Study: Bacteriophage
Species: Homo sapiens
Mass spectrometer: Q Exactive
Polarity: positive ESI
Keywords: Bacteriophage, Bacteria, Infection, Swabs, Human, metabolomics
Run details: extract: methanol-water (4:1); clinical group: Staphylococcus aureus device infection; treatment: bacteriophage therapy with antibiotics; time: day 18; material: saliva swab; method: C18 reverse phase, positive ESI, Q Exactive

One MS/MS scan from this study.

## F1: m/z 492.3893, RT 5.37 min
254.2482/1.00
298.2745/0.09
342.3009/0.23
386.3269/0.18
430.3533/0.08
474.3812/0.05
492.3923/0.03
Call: C26H54NO7+; most likely C26H53NO7 as [M+H]+. No structure assigned.
Peaks: 492.3923: C26H54NO7+ (precursor) | 474.3812: C26H52NO6+ (loss of H2O) | 430.3533: C24H48NO5+ (loss of C2H6O2) | 386.3269: C22H44NO4+ | 342.3009: C20H40NO3+ | 298.2745: C18H36NO2+ | 254.2482: C16H32NO+
Ranked candidates for C26H53NO7 [M+H]+: CCCCCCCCCCCCCC(=O)N(CCOCCOCCO)CCOCCOCCO (in silico): 0.10 | CCCCCCCCCCCCCC(=O)NCCOCCOCCOCCOCCOCCO (in silico): 0.07 | none of these: 0.83
